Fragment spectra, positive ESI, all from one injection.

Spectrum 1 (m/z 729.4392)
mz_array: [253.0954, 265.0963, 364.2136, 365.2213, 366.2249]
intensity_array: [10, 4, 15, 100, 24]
label: ["C15H13N2O2+", "C16H13N2O2+", "C23H28N2O2+•", "C23H29N2O2+", null]
Ion formula C46H57N4O4+; adduct and structure open. Likely class: Anthracenes. Elutes at 549 s.

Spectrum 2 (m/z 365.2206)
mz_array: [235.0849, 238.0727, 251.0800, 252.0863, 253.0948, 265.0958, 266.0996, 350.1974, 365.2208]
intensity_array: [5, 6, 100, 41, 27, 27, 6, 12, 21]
label: ["C15H11N2O+", null, "C15H11N2O2+", null, "C15H13N2O2+", "C16H13N2O2+", null, "C22H26N2O2+•", "precursor"]
Likely formula C23H28N2O2 ([M+H]+, ion C23H29N2O2+). Likely class: Anthracenes. Elutes at 550 s.
Chance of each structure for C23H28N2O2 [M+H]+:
- 47% 1-(methylamino)-4-(octylamino)anthracene-9,10-dione, CCCCCCCCNc1ccc(NC)c2c1C(=O)c1ccccc1C2=O
- 18% 1-(2-ethylhexylamino)-4-(methylamino)anthracene-9,10-dione, CCCCC(CC)CNc1ccc(NC)c2c1C(=O)c1ccccc1C2=O
- 35% none of these

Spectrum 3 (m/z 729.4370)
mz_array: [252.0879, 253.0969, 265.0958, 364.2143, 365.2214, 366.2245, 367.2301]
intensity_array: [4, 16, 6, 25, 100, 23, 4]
label: [null, "C15H13N2O2+", "C16H13N2O2+", "C23H28N2O2+•", "C23H29N2O2+", null, null]
Ion formula C46H57N4O4+; adduct and structure open. Likely class: Anthracenes. Elutes at 552 s.

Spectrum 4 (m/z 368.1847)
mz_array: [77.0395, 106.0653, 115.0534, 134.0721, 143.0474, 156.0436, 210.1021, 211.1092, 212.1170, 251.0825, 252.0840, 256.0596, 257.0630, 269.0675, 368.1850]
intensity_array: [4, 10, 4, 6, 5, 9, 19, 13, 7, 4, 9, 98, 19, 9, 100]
label: [null, "C7H8N+", "C9H7+", null, null, "C10H6NO+", "C15H14O+•", null, null, null, null, "C14H10NO4+", null, null, "precursor"]
Likely formula C22H25NO4 ([M+H]+, ion C22H26NO4+). Elutes at 563 s.
Chance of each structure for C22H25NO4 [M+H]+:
- 40% 1,4-dihydroxy-2-(octylamino)anthracene-9,10-dione, CCCCCCCCNc1cc(O)c2c(c1O)C(=O)c1ccccc1C2=O
- 11% 1-amino-4-hydroxy-2-octoxyanthracene-9,10-dione, CCCCCCCCOc1cc(O)c2c(c1N)C(=O)c1ccccc1C2=O
- 49% none of these

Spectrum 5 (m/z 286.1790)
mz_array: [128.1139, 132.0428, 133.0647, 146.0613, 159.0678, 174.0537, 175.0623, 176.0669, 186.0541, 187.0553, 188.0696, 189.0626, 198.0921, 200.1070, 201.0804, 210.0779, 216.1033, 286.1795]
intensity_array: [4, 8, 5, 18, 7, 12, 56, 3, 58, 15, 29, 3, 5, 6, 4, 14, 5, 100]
label: [null, null, "C9H9O+", null, "C10H9NO+•", "C10H8NO2+", "C10H9NO2+•", null, "C11H8NO2+", null, "C11H10NO2+ loss of C7H14", null, "C13H12NO+ loss of C5H12O", "C13H14NO+ loss of C5H10O", null, null, null, "precursor"]
Likely formula C18H23NO2 ([M+H]+, ion C18H24NO2+). Likely class: Quinolines and derivatives. Elutes at 565 s.
Chance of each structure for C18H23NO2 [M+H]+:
- 30% 1-hydroxy-2-(non-1-en-1-yl)quinolin-4-one, CCCCCCCC=Cc1cc(=O)c2ccccc2n1O
- 12% CCCCCCCC=Cc1[nH]c2ccccc2c(=O)c1O (in silico)
- 58% none of these

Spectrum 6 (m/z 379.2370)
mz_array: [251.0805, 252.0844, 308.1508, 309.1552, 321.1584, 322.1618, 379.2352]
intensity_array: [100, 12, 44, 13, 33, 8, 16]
label: ["C15H11N2O2+", null, "C19H20N2O2+•", null, "C20H21N2O2+ loss of C4H10", null, "precursor"]
Likely formula C24H30N2O2 ([M+H]+, ion C24H31N2O2+). Likely class: Anthracenes. Elutes at 571 s.
Chance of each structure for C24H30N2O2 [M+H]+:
- 48% 1,4-bis(pentylamino)anthracene-9,10-dione, CCCCCNc1ccc(NCCCCC)c2c1C(=O)c1ccccc1C2=O
- 5% 1,4-bis(3-methylbutylamino)anthracene-9,10-dione, CC(C)CCNc1ccc(NCCC(C)C)c2c1C(=O)c1ccccc1C2=O
- 4% 1,4-bis(2-methylbutylamino)anthracene-9,10-dione, CCC(C)CNc1ccc(NCC(C)CC)c2c1C(=O)c1ccccc1C2=O
- 3% 1,5-bis(pentylamino)anthracene-9,10-dione, CCCCCNc1cccc2c1C(=O)c1cccc(NCCCCC)c1C2=O
- 40% none of these

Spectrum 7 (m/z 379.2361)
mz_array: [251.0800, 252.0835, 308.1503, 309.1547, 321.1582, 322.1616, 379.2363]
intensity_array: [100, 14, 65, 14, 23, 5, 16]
label: ["C15H11N2O2+", null, "C19H20N2O2+•", null, "C20H21N2O2+ loss of C4H10", null, "precursor"]
Ion formula C24H31N2O2+; adduct and structure open. Likely class: Anthracenes. Elutes at 574 s.

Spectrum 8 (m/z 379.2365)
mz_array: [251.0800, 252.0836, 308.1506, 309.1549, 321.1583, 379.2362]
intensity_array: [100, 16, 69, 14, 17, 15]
label: ["C15H11N2O2+", null, "C19H20N2O2+•", null, "C20H21N2O2+ loss of C4H10", "precursor"]
Ion formula C24H31N2O2+; adduct and structure open. Likely class: Anthracenes. Elutes at 576 s.

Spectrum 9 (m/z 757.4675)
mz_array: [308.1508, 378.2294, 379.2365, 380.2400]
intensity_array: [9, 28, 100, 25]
label: [null, "C24H30N2O2+•", "C24H31N2O2+", null]
Ion formula C48H61N4O4+; adduct and structure open. Likely class: Anthracenes. Elutes at 578 s.

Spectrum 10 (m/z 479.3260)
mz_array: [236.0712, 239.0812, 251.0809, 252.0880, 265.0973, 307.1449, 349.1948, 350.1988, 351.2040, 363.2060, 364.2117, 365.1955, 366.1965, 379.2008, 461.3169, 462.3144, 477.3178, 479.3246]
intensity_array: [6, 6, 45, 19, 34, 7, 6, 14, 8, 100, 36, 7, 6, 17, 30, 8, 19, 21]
label: ["C15H10NO2+", "C14H11N2O2+", "C15H11N2O2+", "C15H12N2O2+•", "C16H13N2O2+", "C19H19N2O2+", null, "C22H26N2O2+•", "C22H27N2O2+", "C23H27N2O2+", null, null, null, "C23H27N2O3+", "C30H41N2O2+ loss of H2O", null, null, null]
Likely formula C30H42N2O3 ([M+H]+, ion C30H43N2O3+). Likely class: Anthracenes. Elutes at 583 s.

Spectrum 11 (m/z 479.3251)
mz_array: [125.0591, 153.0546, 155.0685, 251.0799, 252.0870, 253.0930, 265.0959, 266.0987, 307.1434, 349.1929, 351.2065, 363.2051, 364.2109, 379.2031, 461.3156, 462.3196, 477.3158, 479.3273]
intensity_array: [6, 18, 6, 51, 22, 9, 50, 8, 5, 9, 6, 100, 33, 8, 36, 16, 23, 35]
label: ["C7H9O2+", "C8H9O3+", null, "C15H11N2O2+", "C15H12N2O2+•", null, "C16H13N2O2+", null, "C19H19N2O2+", null, "C22H27N2O2+", "C23H27N2O2+", null, "C23H27N2O3+", "C30H41N2O2+ loss of H2O", null, null, "precursor"]
Likely formula C30H42N2O3 ([M+H]+, ion C30H43N2O3+). Likely class: Anthracenes. Elutes at 585 s.

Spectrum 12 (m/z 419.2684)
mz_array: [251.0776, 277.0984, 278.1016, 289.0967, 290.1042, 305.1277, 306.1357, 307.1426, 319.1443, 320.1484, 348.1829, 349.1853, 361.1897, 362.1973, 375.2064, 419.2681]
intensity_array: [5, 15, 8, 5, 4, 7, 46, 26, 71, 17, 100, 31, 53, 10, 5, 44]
label: [null, null, null, null, null, "C19H17N2O2+", "C19H18N2O2+•", "C19H19N2O2+", "C20H19N2O2+", null, "C22H24N2O2+•", null, "C23H25N2O2+ loss of C4H10", null, "C24H27N2O2+ loss of C3H8", "precursor"]
Likely formula C27H34N2O2 ([M+H]+, ion C27H35N2O2+). Elutes at 586 s.

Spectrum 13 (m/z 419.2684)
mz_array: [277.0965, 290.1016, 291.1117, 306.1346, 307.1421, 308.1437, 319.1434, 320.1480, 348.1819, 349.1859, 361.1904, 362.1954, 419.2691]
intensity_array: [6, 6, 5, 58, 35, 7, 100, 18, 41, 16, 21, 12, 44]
label: ["C17H13N2O2+", null, "C18H15N2O2+", "C19H18N2O2+•", "C19H19N2O2+", null, "C20H19N2O2+", null, "C22H24N2O2+•", null, "C23H25N2O2+ loss of C4H10", "C23H26N2O2+•", "precursor"]
Likely formula C27H34N2O2 ([M+H]+, ion C27H35N2O2+). Elutes at 588 s.

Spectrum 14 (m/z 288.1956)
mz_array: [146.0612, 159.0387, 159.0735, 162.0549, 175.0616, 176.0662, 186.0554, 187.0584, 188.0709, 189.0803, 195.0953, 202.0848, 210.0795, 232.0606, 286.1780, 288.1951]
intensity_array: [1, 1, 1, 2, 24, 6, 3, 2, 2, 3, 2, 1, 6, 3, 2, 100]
label: [null, null, null, "C9H8NO2+", "C10H9NO2+•", null, null, null, "C11H10NO2+", null, null, "C12H12NO2+ loss of C6H14", null, null, null, "precursor"]
Ion formula C18H26NO2+; adduct and structure open. Likely class: Quinolines and derivatives. Elutes at 596 s.

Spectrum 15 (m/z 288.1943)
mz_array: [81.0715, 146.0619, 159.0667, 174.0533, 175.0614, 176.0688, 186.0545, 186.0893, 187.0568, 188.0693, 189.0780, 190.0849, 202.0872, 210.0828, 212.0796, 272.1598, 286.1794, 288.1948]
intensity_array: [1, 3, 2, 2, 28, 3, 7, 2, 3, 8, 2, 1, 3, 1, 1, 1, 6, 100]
label: [null, null, null, "C10H8NO2+", "C10H9NO2+•", null, null, null, null, "C11H10NO2+", null, "C11H12NO2+ loss of C7H14", null, null, null, null, null, "precursor"]
Ion formula C18H26NO2+; adduct and structure open. Likely class: Quinolines and derivatives. Elutes at 599 s.

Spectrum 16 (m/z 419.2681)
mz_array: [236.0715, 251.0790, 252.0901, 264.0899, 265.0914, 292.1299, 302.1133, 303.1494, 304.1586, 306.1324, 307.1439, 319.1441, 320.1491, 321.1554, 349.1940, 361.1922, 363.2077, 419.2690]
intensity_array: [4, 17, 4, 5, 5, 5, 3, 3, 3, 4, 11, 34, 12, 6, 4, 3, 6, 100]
label: ["C15H10NO2+", null, "C15H12N2O2+•", "C16H12N2O2+•", null, null, null, "C20H19N2O+", null, null, "C19H19N2O2+", "C20H19N2O2+", null, null, null, "C23H25N2O2+ loss of C4H10", "C23H27N2O2+ loss of C4H8", "precursor"]
Likely formula C27H34N2O2 ([M+H]+, ion C27H35N2O2+). Likely class: Anthracenes. Elutes at 605 s.

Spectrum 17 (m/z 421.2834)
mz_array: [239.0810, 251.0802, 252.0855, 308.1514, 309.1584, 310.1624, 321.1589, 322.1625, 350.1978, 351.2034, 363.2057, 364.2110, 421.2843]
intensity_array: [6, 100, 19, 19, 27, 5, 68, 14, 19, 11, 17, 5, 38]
label: ["C14H11N2O2+", "C15H11N2O2+", null, "C19H20N2O2+•", "C19H21N2O2+", null, "C20H21N2O2+", null, "C22H26N2O2+•", "C22H27N2O2+ loss of C5H10", "C23H27N2O2+ loss of C4H10", null, "precursor"]
Likely formula C27H36N2O2 ([M+H]+, ion C27H37N2O2+). Likely class: Anthracenes. Elutes at 614 s.
Chance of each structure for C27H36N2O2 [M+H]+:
- 10% 1-(2-ethylhexylamino)-4-(pentylamino)anthracene-9,10-dione, CCCCCNc1ccc(NCC(CC)CCCC)c2c1C(=O)c1ccccc1C2=O
- 9% CCCCCCCCNc1ccc(NCCCCC)c2c1C(=O)c1ccccc1C2=O (in silico)
- 9% CCCCC(CC)CNc1ccc(NCCC(C)C)c2c1C(=O)c1ccccc1C2=O
- 72% none of these

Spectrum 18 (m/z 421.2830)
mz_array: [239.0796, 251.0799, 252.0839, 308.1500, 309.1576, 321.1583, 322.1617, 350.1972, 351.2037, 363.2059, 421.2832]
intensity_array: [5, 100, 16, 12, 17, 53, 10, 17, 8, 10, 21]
label: ["C14H11N2O2+", "C15H11N2O2+", null, "C19H20N2O2+•", "C19H21N2O2+", "C20H21N2O2+", null, "C22H26N2O2+•", "C22H27N2O2+ loss of C5H10", "C23H27N2O2+ loss of C4H10", "precursor"]
Likely formula C27H36N2O2 ([M+H]+, ion C27H37N2O2+). Likely class: Anthracenes. Elutes at 615 s.
Chance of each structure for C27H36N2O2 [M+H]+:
- 10% 1-(2-ethylhexylamino)-4-(pentylamino)anthracene-9,10-dione, CCCCCNc1ccc(NCC(CC)CCCC)c2c1C(=O)c1ccccc1C2=O
- 9% CCCCCCCCNc1ccc(NCCCCC)c2c1C(=O)c1ccccc1C2=O (in silico)
- 9% CCCCC(CC)CNc1ccc(NCCC(C)C)c2c1C(=O)c1ccccc1C2=O
- 72% none of these

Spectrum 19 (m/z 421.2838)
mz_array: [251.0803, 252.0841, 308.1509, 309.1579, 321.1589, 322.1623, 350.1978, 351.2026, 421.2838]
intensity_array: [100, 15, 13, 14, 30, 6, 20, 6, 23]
label: ["C15H11N2O2+", null, "C19H20N2O2+•", "C19H21N2O2+", "C20H21N2O2+", null, "C22H26N2O2+•", null, "precursor"]
Likely formula C27H36N2O2 ([M+H]+, ion C27H37N2O2+). Likely class: Anthracenes. Elutes at 617 s.
Chance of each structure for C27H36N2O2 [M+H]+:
- 10% 1-(2-ethylhexylamino)-4-(pentylamino)anthracene-9,10-dione, CCCCCNc1ccc(NCC(CC)CCCC)c2c1C(=O)c1ccccc1C2=O
- 9% CCCCCCCCNc1ccc(NCCCCC)c2c1C(=O)c1ccccc1C2=O (in silico)
- 9% CCCCC(CC)CNc1ccc(NCCC(C)C)c2c1C(=O)c1ccccc1C2=O
- 72% none of these

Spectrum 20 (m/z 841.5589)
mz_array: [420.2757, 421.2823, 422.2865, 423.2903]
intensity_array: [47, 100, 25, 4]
label: ["C27H36N2O2+•", null, null, null]
Ion formula C54H73N4O4+; adduct and structure open. Likely class: Anthracenes. Elutes at 620 s.

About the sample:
Organism or sample type: Pseudomonas aeruginosa
MS platform: impact
Setting: static 24-well plate, 37 C
Strain: PAO1
Time: 72 h
Medium: LB
Dataset: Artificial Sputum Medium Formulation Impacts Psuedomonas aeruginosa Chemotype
